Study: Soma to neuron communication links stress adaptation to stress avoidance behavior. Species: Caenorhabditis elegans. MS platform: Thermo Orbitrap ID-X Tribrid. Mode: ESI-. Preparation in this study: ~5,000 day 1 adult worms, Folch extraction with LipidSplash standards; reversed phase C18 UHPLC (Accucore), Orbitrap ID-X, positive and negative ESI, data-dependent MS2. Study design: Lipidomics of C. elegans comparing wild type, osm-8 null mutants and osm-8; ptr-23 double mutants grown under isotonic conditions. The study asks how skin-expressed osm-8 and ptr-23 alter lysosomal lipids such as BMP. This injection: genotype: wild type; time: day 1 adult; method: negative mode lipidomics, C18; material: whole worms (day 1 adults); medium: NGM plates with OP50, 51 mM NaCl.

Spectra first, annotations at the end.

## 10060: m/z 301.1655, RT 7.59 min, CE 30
53.044/17; 58.889/19; 59.014/100 [C2H3O2-]; 87.009/31 [C3H3O3-]; 139.919/16.
## 10063: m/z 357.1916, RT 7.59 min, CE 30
57.035/30 [C3H5O-]; 59.014/100 [C2H3O2-]; 87.009/37 [C3H3O3-]; 143.072/41 [C7H11O3-]; 204.152/24 [C14H20O-•]; 357.189/46 [C18H29O7- (precursor)].
## 10066: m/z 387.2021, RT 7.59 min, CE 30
59.014/100 [C2H3O2-]; 62.906/14; 106.985/13; 113.061/18 [C6H9O2-]; 387.201/35 [C19H31O8- (precursor)].
## 10068: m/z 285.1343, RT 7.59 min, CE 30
59.014/100 [C2H3O2-]; 87.009/57 [C3H3O3- loss of C11H18O3]; 285.136/53 [C14H21O6- (precursor)].
## 10070: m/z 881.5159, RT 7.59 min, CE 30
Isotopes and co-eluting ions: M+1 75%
152.995/17 [C3H6O5P-]; 241.013/40 [C6H10O8P-]; 268.110/16 [C17H16O3-•]; 281.250/56; 301.218/28 [C20H29O2-]; 426.227/17; 579.295/18 [C27H48O11P-]; 611.793/14; 614.559/15; 619.914/16; 681.273/16; 881.514/100 [C47H78O13P- (precursor)].
## 10079: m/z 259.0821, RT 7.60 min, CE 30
59.014/64 [C2H3O2-]; 87.009/100 [C3H3O3- loss of C8H12O4]; 99.045/17 [C5H7O2- loss of C6H8O5]; 143.072/18 [C7H11O3- loss of C4H4O4]; 155.071/11 [C8H11O3- loss of C3H4O4].
## 10082: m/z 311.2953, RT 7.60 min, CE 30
50.927/12; 59.014/16 [C2H3O2-]; 74.017/11; 127.149/12 [C9H19- loss of C11H20O2]; 223.206/16 [C15H27O- loss of C5H12O]; 311.296/100 [C20H39O2- (precursor)].
## 10085: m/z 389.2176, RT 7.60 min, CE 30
57.035/8 [C3H5O-]; 59.014/100 [C2H3O2-]; 59.977/5; 87.009/8 [C3H3O3-]; 113.062/8 [C6H9O2-]; 143.072/9 [C7H11O3-].
## 10088: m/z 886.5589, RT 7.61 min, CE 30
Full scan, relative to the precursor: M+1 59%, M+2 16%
168.043/7 [C4H11NO4P-]; 203.180/2; 224.069/5 [C7H15NO5P-]; 257.227/14 [C19H29-]; 259.243/7 [C19H31-]; 301.217/72 [C20H29O2-]; 302.221/5; 303.233/100 [C20H31O2-]; 304.236/7; 526.294/6 [C27H45NO7P-]; 528.309/5 [C27H47NO7P-]; 812.524/21 [C47H75NO8P- loss of C3H6O2]; 813.526/4.
## 10090: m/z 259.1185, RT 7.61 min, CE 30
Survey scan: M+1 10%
54.932/10; 57.035/12 [C3H5O-]; 59.014/51 [C2H3O2-]; 73.029/10 [C3H5O2- loss of C9H14O4]; 87.009/82 [C3H3O3- loss of C9H16O3]; 99.045/17 [C5H7O2- loss of C7H12O4]; 111.082/21 [C7H11O- loss of C5H8O5]; 143.072/16 [C7H11O3- loss of C5H8O3]; 151.048/9; 241.109/11 [C12H17O5- loss of H2O]; 250.999/11; 259.119/100 [C12H19O6- (precursor)].
## 10093: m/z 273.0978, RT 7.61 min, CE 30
57.034/17 [C3H5O-]; 59.014/100 [C2H3O2-]; 82.060/14; 87.009/54 [C3H3O3- loss of C9H14O4]; 158.976/17; 213.076/64; 273.099/35 [C12H17O7- (precursor)].
## 10095: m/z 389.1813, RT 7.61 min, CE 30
59.014/100 [C2H3O2-]; 87.009/8 [C3H3O3-]; 119.983/7; 205.872/8.
## 10098: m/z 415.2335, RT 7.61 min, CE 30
59.014/100 [C2H3O2-]; 87.009/50 [C3H3O3-]; 97.066/22 [C6H9O-]; 127.000/17; 130.040/17; 142.175/17; 143.072/31 [C7H11O3-]; 273.787/20.
## 10102: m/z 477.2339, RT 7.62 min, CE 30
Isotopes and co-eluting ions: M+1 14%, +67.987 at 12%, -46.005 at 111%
57.035/19 [C3H5O-]; 59.014/100 [C2H3O2-]; 97.066/27 [C6H9O-]; 99.045/22 [C5H7O2-]; 113.061/28 [C6H9O2-]; 189.035/17; 287.065/17; 426.755/18.
## 10103: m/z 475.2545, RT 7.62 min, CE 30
57.035/27 [C3H5O-]; 59.014/100 [C2H3O2-]; 97.066/30 [C6H9O-]; 99.046/34 [C5H7O2-]; 143.072/27 [C7H11O3-]; 188.979/28; 221.828/31.
## 10105: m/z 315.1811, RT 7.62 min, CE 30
59.014/100 [C2H3O2-]; 87.009/18 [C3H3O3-]; 87.872/18; 255.195/23.
## 10106: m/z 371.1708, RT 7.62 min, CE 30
59.014/100 [C2H3O2-]; 169.915/20; 369.062/23.
## 10119: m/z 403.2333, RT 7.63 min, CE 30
57.035/36 [C3H5O-]; 59.014/100 [C2H3O2-]; 97.066/28 [C6H9O-]; 113.060/30 [C6H9O2-].
## 10122: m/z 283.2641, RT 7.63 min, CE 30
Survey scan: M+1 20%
57.034/1 [C3H5O-]; 83.050/1 [C5H7O-]; 99.045/1 [C5H7O2- loss of C13H28]; 283.264/100 [C18H35O2- (precursor)].
## 10125: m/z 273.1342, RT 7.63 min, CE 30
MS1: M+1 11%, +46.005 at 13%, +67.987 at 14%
59.014/94 [C2H3O2-]; 87.009/52 [C3H3O3- loss of C10H18O3]; 213.077/84 [C10H13O5- loss of C3H8O]; 273.135/100 [C13H21O6- (precursor)].

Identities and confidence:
10060 (301.1655): Composition C15H25O6-; not identified further. Confidence 0.99.
10063 (357.1916): Composition C18H29O7-; not identified further. Confidence 0.91.
10066 (387.2021): Composition C19H31O8-; not identified further. Confidence 0.94.
10068 (285.1343): Composition C14H21O6-; not identified further.
10070 (881.5159): Lipid: PI 18:1_20:5 (C47H79O13P, [M-H]-). Chain lengths come from the fragments; sn-positions and double-bond positions are open.
10079 (259.0821): Composition C11H15O7-; not identified further. Confidence 0.98.
10082 (311.2953): Composition C20H39O2-; not identified further. Confidence 1.00.
Chance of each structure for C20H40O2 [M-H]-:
25% phytanate, CC(C)CCCC(C)CCCC(C)CCCC(C)CC(=O)O
75% something else
10085 (389.2176): Composition C19H33O8-; not identified further.
10088 (886.5589): phosphatidylcholine; PC 20:4_20:5; C48H78NO8P; [M+CH3COO]-. Chain lengths come from the fragments; sn-positions and double-bond positions are open.
10090 (259.1185): Composition C12H19O6-; not identified further. Confidence 1.00.
10093 (273.0978): Composition C12H17O7-; not identified further. Confidence 0.99.
10095 (389.1813): Composition C18H29O9-; not identified further. Confidence 0.96.
10098 (415.2335): Composition C21H35O8-; not identified further.
10102 (477.2339): Best ion formula, uncertain: C22H37O11-. Confidence 0.68.
10103 (475.2545): Composition C23H39O10-; not identified further. Confidence 0.94.
10105 (315.1811): Composition C16H27O6-; not identified further. Confidence 0.90.
10106 (371.1708): Composition C18H27O8-; not identified further. Confidence 0.93.
10119 (403.2333): Composition C20H35O8-; not identified further. Confidence 0.98.
10122 (283.2641): Composition C18H35O2-; not identified further. May be an in-source fragment. Confidence 0.99.
10125 (273.1342): Composition C13H21O6-; not identified further. Confidence 0.99.
